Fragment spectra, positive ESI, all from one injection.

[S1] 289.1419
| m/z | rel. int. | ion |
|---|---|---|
| 69.0340 | 4 | C4H5O+ |
| 145.0642 | 5 | C10H9O+ |
| 161.0595 | 23 | C10H9O2+ |
| 173.0595 | 34 | C11H9O2+ |
| 175.0746 | 3 | C11H11O2+ |
| 187.1121 | 4 | C13H15O+ |
| 189.0540 | 45 | C11H9O3+ |
| 197.0956 | 7 | C14H13O+ loss of C3H8O3 |
| 201.0541 | 85 | C12H9O3+ loss of C5H12O |
| 202.0591 | 6 |  |
| 205.0495 | 3 | C11H9O4+ loss of C6H12 |
| 214.0622 | 3 |  |
| 215.1068 | 22 | C14H15O2+ loss of C3H6O2 |
| 217.0854 | 78 | C13H13O3+ loss of C4H8O |
| 218.0887 | 7 |  |
| 225.0904 | 10 | C15H13O2+ loss of C2H8O2 |
| 228.0758 | 4 |  |
| 243.1009 | 28 | C15H15O3+ loss of C2H6O |
| 261.1114 | 54 | C15H17O4+ loss of C2H4 |
| 262.1153 | 7 |  |
| 289.1427 | 100 | C17H21O4+ (precursor) |
Identity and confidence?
The ion is C17H21O4+. Confidence 1.00. It comes off at 10.3 min.

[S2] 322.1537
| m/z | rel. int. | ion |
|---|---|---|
| 69.0704 | 17 | C5H9+ |
| 155.0608 | 5 | C10H7N2+ |
| 226.0969 | 19 | C13H12N3O+ loss of C6H8O |
| 238.0981 | 8 | C14H12N3O+ loss of C5H8O |
| 253.0840 | 11 | C14H11N3O2+• |
| 254.0913 | 79 | C14H12N3O2+ loss of C5H8 |
| 255.0962 | 7 |  |
| 266.0916 | 100 | C15H12N3O2+ loss of C4H8 |
| 267.0932 | 10 |  |
| 306.1231 | 6 | C18H16N3O2+ loss of CH4 |
| 322.1544 | 21 | C19H20N3O2+ (precursor) |
What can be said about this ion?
The ion is C19H20N3O2+. Likely class: Indoles and derivatives. Confidence 1.00. It comes off at 10.2 min.

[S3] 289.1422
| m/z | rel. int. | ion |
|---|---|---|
| 56.0146 | 6 |  |
| 69.0705 | 9 | C5H9+ |
| 77.0057 | 6 |  |
| 119.0856 | 16 | C9H11+ |
| 137.1511 | 9 |  |
| 161.0596 | 10 | C10H9O2+ |
| 173.0597 | 15 | C11H9O2+ |
| 189.0549 | 45 | C11H9O3+ |
| 201.0540 | 84 | C12H9O3+ loss of C5H12O |
| 215.1063 | 15 | C14H15O2+ loss of C3H6O2 |
| 217.0858 | 88 | C13H13O3+ loss of C4H8O |
| 218.0904 | 10 |  |
| 224.0720 | 8 |  |
| 228.0777 | 11 | C14H12O3+• |
| 232.0728 | 41 | C13H12O4+• |
| 243.1004 | 26 | C15H15O3+ loss of C2H6O |
| 261.1121 | 68 | C15H17O4+ loss of C2H4 |
| 289.1427 | 100 | C17H21O4+ (precursor) |
What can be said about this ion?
The ion is C17H21O4+. Confidence 1.00. It comes off at 10.1 min.

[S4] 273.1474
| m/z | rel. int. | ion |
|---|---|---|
| 69.0705 | 6 | C5H9+ |
| 90.0209 | 4 |  |
| 129.8548 | 5 |  |
| 189.0562 | 6 |  |
| 189.0906 | 11 | C12H13O2+ loss of C5H8O |
| 204.0768 | 5 |  |
| 217.0856 | 100 | C13H13O3+ loss of C4H8 |
| 218.0877 | 6 |  |
| 227.1061 | 49 | C15H15O2+ loss of C2H6O |
Best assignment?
Best ion formula, uncertain: C17H21O3+. Confidence 0.90. It comes off at 10.4 min.

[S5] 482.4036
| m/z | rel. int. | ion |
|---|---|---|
| 57.0705 | 14 | C4H9+ |
| 71.0860 | 15 | C5H11+ |
| 85.1016 | 10 | C6H13+ |
| 89.0601 | 100 |  |
| 113.9345 | 7 |  |
| 133.0853 | 48 |  |
| 167.9741 | 6 |  |
| 276.7052 | 7 |  |
| 340.8471 | 7 |  |
What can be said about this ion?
Likely formula C25H52O7 ([M+NH4]+, ion C25H56NO7+). Likely class: Organooxygen compounds. Confidence 0.94. It comes off at 10.3 min.
Ranked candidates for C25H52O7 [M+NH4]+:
CCCCCCCCCCCCCOCCOCCOCCOCCOCCOCCO 0.30
CC(C)CCCCCCCCCCOCCOCCOCCOCCOCCOCCO 0.11
none of these 0.59

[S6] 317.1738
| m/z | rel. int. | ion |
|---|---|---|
| 55.0185 | 5 | C3H3O+ |
| 69.0703 | 21 | C5H9+ |
| 95.0857 | 5 | C7H11+ |
| 97.0648 | 7 | C6H9O+ |
| 145.0648 | 10 | C10H9O+ |
| 158.1946 | 4 |  |
| 163.0387 | 10 | C9H7O3+ |
| 173.0598 | 9 | C11H9O2+ |
| 177.0914 | 6 | C11H13O2+ |
| 187.1111 | 9 | C13H15O+ |
| 188.1159 | 6 |  |
| 189.0546 | 11 | C11H9O3+ |
| 191.0349 | 7 |  |
| 191.1058 | 31 | C12H15O2+ |
| 201.0538 | 44 | C12H9O3+ |
| 205.0494 | 10 | C11H9O4+ |
| 205.0855 | 30 | C12H13O3+ |
| 215.1063 | 75 | C14H15O2+ |
| 219.1016 | 9 | C13H15O3+ loss of C6H10O |
| 225.0906 | 6 |  |
| 227.1056 | 7 | C15H15O2+ loss of C4H10O2 |
| 233.1164 | 81 | C14H17O3+ loss of C5H8O |
| 243.1008 | 96 | C15H15O3+ loss of C4H10O |
| 244.1058 | 7 |  |
| 261.1114 | 100 | C15H17O4+ loss of C4H8 |
| 262.1154 | 10 |  |
| 271.1691 | 16 | C18H23O2+ loss of CH2O2 |
| 313.9828 | 5 |  |
What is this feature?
Likely formula C19H24O4 ([M+H]+, ion C19H25O4+). Confidence 0.92. It comes off at 10.4 min.
Ranked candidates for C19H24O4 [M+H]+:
CCCC(O)C1C=Cc2c(cc(CC=C(C)C)c(O)c2C=O)O1 0.08
chaetopyranin, CC(C)=CCc1cc2c(c(C=O)c1O)CCC(C=CC(C)O)O2 0.05
none of these 0.87

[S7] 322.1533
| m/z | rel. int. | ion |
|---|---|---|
| 69.0704 | 42 | C5H9+ |
| 89.0599 | 8 |  |
| 151.0964 | 6 |  |
| 155.0601 | 7 | C10H7N2+ |
| 226.0968 | 21 | C13H12N3O+ loss of C6H8O |
| 238.0974 | 6 | C14H12N3O+ loss of C5H8O |
| 253.0836 | 25 | C14H11N3O2+• |
| 254.0914 | 100 | C14H12N3O2+ loss of C5H8 |
| 255.0953 | 8 |  |
| 266.0915 | 59 | C15H12N3O2+ loss of C4H8 |
| 267.0954 | 6 |  |
| 322.1536 | 8 | C19H20N3O2+ (precursor) |
Which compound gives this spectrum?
The ion is C19H20N3O2+. Likely class: Indoles and derivatives. Confidence 1.00. It comes off at 10.0 min.

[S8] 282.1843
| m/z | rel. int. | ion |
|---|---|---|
| 69.0706 | 45 | C5H9+ |
| 81.0703 | 4 | C6H9+ |
| 95.0859 | 4 | C7H11+ |
| 149.0237 | 8 |  |
| 150.0267 | 18 |  |
| 151.0283 | 20 |  |
| 156.0805 | 16 | C11H10N+ |
| 168.0802 | 4 | C12H10N+ |
| 186.1264 | 5 |  |
| 196.1119 | 100 | C14H14N+ loss of C5H10O |
| 197.1151 | 6 |  |
| 208.1127 | 7 | C15H14N+ loss of C4H10O |
| 214.1222 | 76 | C14H16NO+ loss of C5H8 |
| 224.1435 | 20 | C16H18N+ loss of C3H6O |
| 226.1226 | 30 | C15H16NO+ loss of C4H8 |
| 264.1750 | 5 | C19H22N+ loss of H2O |
| 282.1843 | 41 | C19H24NO+ (precursor) |
Annotation?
Likely formula C19H23NO ([M+H]+, ion C19H24NO+). Confidence 0.95. It comes off at 10.2 min.
Ranked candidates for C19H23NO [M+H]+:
C=CC(C)(C)c1[nH]c2cc(CC=C(C)C)ccc2c1C=O 0.24
C=CC(C)(C)c1[nH]c2ccc(CC=C(C)C)cc2c1C=O 0.22
CC(C)=CCC(C)(C=C(C)C=O)c1ccc(C)c(C#N)c1 0.04
none of these 0.50

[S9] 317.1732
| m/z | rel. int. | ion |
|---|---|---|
| 69.0704 | 19 | C5H9+ |
| 161.0589 | 10 | C10H9O2+ |
| 163.0385 | 10 | C9H7O3+ |
| 173.0593 | 13 | C11H9O2+ |
| 175.0383 | 13 | C10H7O3+ |
| 179.0334 | 8 | C9H7O4+ |
| 181.0487 | 10 | C9H9O4+ |
| 187.0385 | 19 | C11H7O3+ |
| 189.0545 | 18 | C11H9O3+ |
| 191.1061 | 13 | C12H15O2+ |
| 193.0493 | 8 | C10H9O4+ |
| 201.0540 | 35 | C12H9O3+ |
| 205.0490 | 43 | C11H9O4+ |
| 205.0855 | 15 | C12H13O3+ |
| 215.0722 | 9 |  |
| 215.1060 | 58 | C14H15O2+ |
| 217.0862 | 9 | C13H13O3+ |
| 219.1004 | 12 |  |
| 225.0905 | 16 |  |
| 229.1213 | 8 | C15H17O2+ loss of C4H8O2 |
| 231.1011 | 8 | C14H15O3+ loss of C5H10O |
| 233.0802 | 48 | C13H13O4+ loss of C6H12 |
| 233.1158 | 27 |  |
| 243.1009 | 100 | C15H15O3+ loss of C4H10O |
| 244.1045 | 13 |  |
| 257.1165 | 8 | C16H17O3+ loss of C3H8O |
| 261.1113 | 44 | C15H17O4+ loss of C4H8 |
| 299.1632 | 8 | C19H23O3+ loss of H2O |
Best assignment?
Likely formula C19H24O4 ([M+H]+, ion C19H25O4+). Confidence 0.85. It comes off at 10.0 min.

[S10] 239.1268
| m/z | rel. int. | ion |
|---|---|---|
| 59.0498 | 51 | C3H7O+ |
| 90.0186 | 5 |  |
| 103.0757 | 22 | C5H11O2+ |
| 105.0336 | 100 | C7H5O+ |
| 119.0860 | 6 | C9H11+ |
| 163.0750 | 77 | C10H11O2+ loss of C3H8O2 |
Best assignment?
Likely formula C13H18O4 ([M+H]+, ion C13H19O4+). Confidence 0.99. It comes off at 10.3 min.
Ranked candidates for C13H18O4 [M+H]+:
2-[2-(2-methoxyethoxy)ethoxy]-1-phenylethanone, COCCOCCOCC(=O)c1ccccc1 0.14
1-(2-hydroxypropoxy)propan-2-yl benzoate, CC(O)COCC(C)OC(=O)c1ccccc1 0.09
none of these 0.77

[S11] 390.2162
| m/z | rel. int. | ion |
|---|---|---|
| 69.0704 | 41 | C5H9+ |
| 75.0265 | 5 |  |
| 81.0702 | 6 | C6H9+ |
| 95.0857 | 6 | C7H11+ |
| 149.0229 | 16 |  |
| 226.0972 | 9 | C13H12N3O+ |
| 253.0840 | 16 | C14H11N3O2+• |
| 254.0918 | 99 | C14H12N3O2+ |
| 255.0957 | 8 |  |
| 266.0916 | 100 | C15H12N3O2+ |
| 267.0958 | 10 |  |
| 306.1222 | 12 |  |
| 306.1600 | 8 | C19H20N3O+ loss of C5H8O |
| 320.1404 | 8 | C19H18N3O2+ loss of C5H10 |
| 321.1458 | 25 | C19H19N3O2+• |
| 322.1534 | 40 | C19H20N3O2+ loss of C5H8 |
| 334.1533 | 65 |  |
| 335.1558 | 12 |  |
| 355.2834 | 6 |  |
| 376.2006 | 5 | C23H26N3O2+ loss of CH2 |
Best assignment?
Likely formula C24H27N3O2 ([M+H]+, ion C24H28N3O2+). Likely class: Indoles and derivatives. Confidence 0.99. It comes off at 10.1 min.
Ranked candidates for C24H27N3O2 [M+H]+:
C=CC(C)(C)c1[nH]c2c(CC=C(C)C)cccc2c1C=c1nc(O)c(=C)[nH]c1=O 0.12
C=CC(C)(C)c1[nH]c2cc(CC=C(C)C)ccc2c1C=c1nc(O)c(=C)nc1O 0.10
C=CC(C)(C)c1[nH]c2ccc(CC=C(C)C)cc2c1C=c1nc(O)c(=C)[nH]c1=O 0.07
none of these 0.71

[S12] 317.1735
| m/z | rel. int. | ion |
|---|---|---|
| 55.0550 | 5 | C4H7+ |
| 69.0705 | 16 | C5H9+ |
| 75.0267 | 7 |  |
| 95.0862 | 5 | C7H11+ |
| 145.0646 | 5 | C10H9O+ |
| 163.0390 | 6 | C9H7O3+ |
| 173.0600 | 18 | C11H9O2+ |
| 175.0392 | 16 | C10H7O3+ |
| 187.0393 | 8 | C11H7O3+ |
| 187.0754 | 7 | C12H11O2+ |
| 189.0542 | 100 | C11H9O3+ |
| 189.0909 | 7 | C12H13O2+ |
| 190.0585 | 6 |  |
| 191.0343 | 19 | C10H7O4+ |
| 191.1067 | 7 | C12H15O2+ |
| 201.0550 | 22 | C12H9O3+ |
| 205.0503 | 18 | C11H9O4+ |
| 205.0865 | 23 | C12H13O3+ |
| 215.1058 | 33 | C14H15O2+ |
| 219.1023 | 16 | C13H15O3+ loss of C6H10O |
| 233.0816 | 21 | C13H13O4+ loss of C6H12 |
| 233.1180 | 23 | C14H17O3+ loss of C5H8O |
| 243.1016 | 62 | C15H15O3+ loss of C4H10O |
| 244.1055 | 8 |  |
| 261.1119 | 48 | C15H17O4+ loss of C4H8 |
| 271.1690 | 7 | C18H23O2+ loss of CH2O2 |
| 299.1643 | 20 | C19H23O3+ loss of H2O |
| 317.1736 | 12 | C19H25O4+ (precursor) |
Best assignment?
The ion is C19H25O4+. Confidence 1.00. It comes off at 10.2 min.

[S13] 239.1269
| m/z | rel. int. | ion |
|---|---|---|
| 59.0498 | 52 | C3H7O+ |
| 89.0600 | 8 | C4H9O2+ |
| 91.0542 | 5 | C7H7+ |
| 95.0856 | 7 | C7H11+ |
| 103.0757 | 13 | C5H11O2+ |
| 105.0336 | 100 | C7H5O+ |
| 138.8941 | 5 |  |
| 163.0749 | 92 | C10H11O2+ loss of C3H8O2 |
| 180.0882 | 6 |  |
Identity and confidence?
Likely formula C13H18O4 ([M+H]+, ion C13H19O4+). Confidence 0.99. It comes off at 9.9 min.
Ranked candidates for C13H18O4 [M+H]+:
2-[2-(2-methoxyethoxy)ethoxy]-1-phenylethanone, COCCOCCOCC(=O)c1ccccc1 0.14
1-(2-hydroxypropoxy)propan-2-yl benzoate, CC(O)COCC(C)OC(=O)c1ccccc1 0.09
none of these 0.77

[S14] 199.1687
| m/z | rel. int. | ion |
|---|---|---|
| 55.0549 | 4 | C4H7+ |
| 69.0704 | 100 | C5H9+ |
| 72.0449 | 4 |  |
| 74.0969 | 53 |  |
| 83.0862 | 4 | C6H11+ |
| 100.0760 | 14 |  |
| 111.1168 | 54 | C8H15+ loss of C4H8O2 |
| 117.9596 | 5 |  |
| 121.1011 | 4 | C9H13+ loss of C3H10O2 |
| 135.9452 | 5 |  |
| 158.1535 | 13 |  |
What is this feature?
Likely formula C12H22O2 ([M+H]+, ion C12H23O2+). Confidence 0.96. It comes off at 10.1 min.

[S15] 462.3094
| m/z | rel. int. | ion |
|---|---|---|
| 69.0704 | 11 |  |
| 130.0645 | 7 | C9H8N+ indolylmethyl (quinolinium) |
| 196.1118 | 5 | C14H14N+ |
| 198.1273 | 45 | C14H16N+ |
| 199.1305 | 6 |  |
| 210.1273 | 18 | C15H16N+ |
| 211.1350 | 15 | C15H17N+• |
| 212.1428 | 4 | C15H18N+ |
| 264.1740 | 7 | C19H22N+ |
| 266.1895 | 51 | C19H24N+ |
| 267.1933 | 10 |  |
| 270.1229 | 52 | C15H16N3O2+ |
| 271.1272 | 6 |  |
| 278.1898 | 15 | C20H24N+ |
| 279.1968 | 17 | C20H25N+• |
| 282.1224 | 10 | C16H16N3O2+ |
| 334.2506 | 20 |  |
| 335.2549 | 4 |  |
| 337.1750 | 4 |  |
| 338.1844 | 100 |  |
| 339.1878 | 17 |  |
| 350.1840 | 5 |  |
| 406.2482 | 52 | C25H32N3O2+ loss of C4H8 |
| 407.2507 | 9 |  |
What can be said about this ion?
echinulin, C29H39N3O2, [M+H]+, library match (level 2). SMILES C=CC(C)(C)c1[nH]c2c(CC=C(C)C)cc(CC=C(C)C)cc2c1CC1NC(=O)C(C)NC1=O. It comes off at 10.0 min.

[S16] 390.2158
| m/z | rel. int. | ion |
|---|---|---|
| 69.0704 | 21 | C5H9+ |
| 75.0265 | 5 |  |
| 114.0916 | 5 | C6H12NO+ |
| 149.0227 | 13 |  |
| 226.0974 | 5 | C13H12N3O+ |
| 237.1388 | 9 | C16H17N2+ |
| 253.0839 | 7 |  |
| 254.0915 | 47 | C14H12N3O2+ |
| 255.0963 | 6 |  |
| 266.0917 | 100 | C15H12N3O2+ |
| 267.0955 | 11 |  |
| 278.0911 | 10 | C16H12N3O2+ |
| 306.1233 | 15 | C18H16N3O2+ loss of C6H12 |
| 306.1603 | 6 | C19H20N3O+ loss of C5H8O |
| 320.1360 | 5 |  |
| 321.1462 | 24 | C19H19N3O2+• |
| 322.1533 | 44 |  |
| 323.1570 | 6 |  |
| 334.1536 | 73 | C20H20N3O2+ loss of C4H8 |
| 335.1566 | 11 |  |
Best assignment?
Likely formula C24H27N3O2 ([M+H]+, ion C24H28N3O2+). Likely class: Indoles and derivatives. Confidence 1.00. It comes off at 10.3 min.
Ranked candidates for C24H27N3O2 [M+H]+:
C=CC(C)(C)c1[nH]c2c(CC=C(C)C)cccc2c1C=c1nc(O)c(=C)[nH]c1=O 0.12
C=CC(C)(C)c1[nH]c2cc(CC=C(C)C)ccc2c1C=c1nc(O)c(=C)nc1O 0.10
C=CC(C)(C)c1[nH]c2ccc(CC=C(C)C)cc2c1C=c1nc(O)c(=C)[nH]c1=O 0.07
none of these 0.71

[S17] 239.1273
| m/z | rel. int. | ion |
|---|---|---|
| 59.0499 | 39 | C3H7O+ |
| 59.0523 | 5 |  |
| 91.0545 | 5 | C7H7+ |
| 95.0858 | 5 | C7H11+ |
| 103.0755 | 15 | C5H11O2+ |
| 105.0336 | 100 | C7H5O+ |
| 109.1010 | 4 | C8H13+ |
| 149.0594 | 5 | C9H9O2+ loss of C4H10O2 |
| 163.0751 | 77 | C10H11O2+ loss of C3H8O2 |
Annotation?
Likely formula C13H18O4 ([M+H]+, ion C13H19O4+). Confidence 0.98. It comes off at 10.1 min.
Ranked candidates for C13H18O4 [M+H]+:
2-[2-(2-methoxyethoxy)ethoxy]-1-phenylethanone, COCCOCCOCC(=O)c1ccccc1 0.14
1-(2-hydroxypropoxy)propan-2-yl benzoate, CC(O)COCC(C)OC(=O)c1ccccc1 0.09
none of these 0.77

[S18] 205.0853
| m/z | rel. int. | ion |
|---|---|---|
| 57.0705 | 12 | C4H9+ |
| 87.0444 | 18 | C4H7O2+ |
| 121.1011 | 4 | C9H13+ loss of C3O3 |
| 135.1165 | 4 |  |
| 149.0230 | 100 | C8H5O3+ loss of C4H8 |
| 149.1328 | 4 |  |
Annotation?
The ion is C12H13O3+. Confidence 1.00. It comes off at 10.4 min.

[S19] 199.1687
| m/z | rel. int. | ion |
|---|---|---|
| 55.0549 | 5 | C4H7+ |
| 67.0546 | 4 | C5H7+ |
| 69.0705 | 100 | C5H9+ |
| 72.0451 | 5 |  |
| 74.0970 | 67 |  |
| 83.0860 | 6 | C6H11+ |
| 100.0760 | 15 |  |
| 111.1170 | 51 | C8H15+ loss of C4H8O2 |
| 117.9597 | 9 |  |
| 121.1009 | 4 | C9H13+ loss of C3H10O2 |
| 158.1538 | 14 |  |
Which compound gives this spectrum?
Likely formula C12H22O2 ([M+H]+, ion C12H23O2+). Confidence 0.97. It comes off at 10.2 min.

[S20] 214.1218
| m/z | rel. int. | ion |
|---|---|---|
| 81.0704 | 6 | C6H9+ |
| 95.0859 | 6 | C7H11+ |
| 156.0808 | 20 | C11H10N+ loss of C3H6O |
| 172.1117 | 5 | C12H14N+ loss of C2H2O |
| 173.0592 | 4 |  |
| 181.0886 | 6 |  |
| 186.1275 | 5 | C13H16N+ loss of CO |
| 196.1116 | 100 | C14H14N+ loss of H2O |
| 197.1147 | 5 |  |
| 214.1225 | 42 | C14H16NO+ (precursor) |
What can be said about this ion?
Likely formula C14H15NO ([M+H]+, ion C14H16NO+). Confidence 0.88. It comes off at 9.9 min.
Ranked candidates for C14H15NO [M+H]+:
[6-[(1E)-3-methylbuta-1,3-dienyl]-1H-indol-3-yl]methanol, C=C(C)C=Cc1ccc2c(CO)c[nH]c2c1 0.10
none of these 0.90

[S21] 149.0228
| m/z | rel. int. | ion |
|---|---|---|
| 59.0498 | 5 |  |
| 65.0391 | 1 | C5H5+ loss of C3O3 |
| 73.0652 | 11 |  |
| 93.0337 | 1 | C6H5O+ loss of C2O2 |
| 121.0283 | 16 | C7H5O2+ loss of CO |
| 144.8615 | 1 |  |
| 149.0229 | 100 | C8H5O3+ (precursor) |
What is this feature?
The ion is C8H5O3+. Confidence 1.00. It comes off at 10.0 min.

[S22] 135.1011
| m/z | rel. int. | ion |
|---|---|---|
| 59.0497 | 5 | C3H7O+ loss of C3H8O2 |
| 73.0653 | 100 | C4H9O+ loss of C2H6O2 |
| 89.0600 | 24 | C4H9O2+ loss of C2H6O |
What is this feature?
The ion is C6H15O3+. Likely class: Organooxygen compounds. Confidence 1.00. It comes off at 10.3 min.

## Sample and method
Listed for the study as a whole: Bacteria, Fungi
Mass spectrometer: Q Exactive Plus
Study design: Building material coupons (OSB, MDF, gypsum, mold-resistant gypsum) were naturally inoculated at three locations, then wetted or kept dry at high humidity and swabbed over 30 days. Metabolomics, amplicon sequencing and qPCR were used to follow microbial and metabolic succession.
Setting: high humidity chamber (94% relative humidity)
Material: building material coupon swab
Data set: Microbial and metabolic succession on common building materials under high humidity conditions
Keywords: metabolomics, built environment
Repository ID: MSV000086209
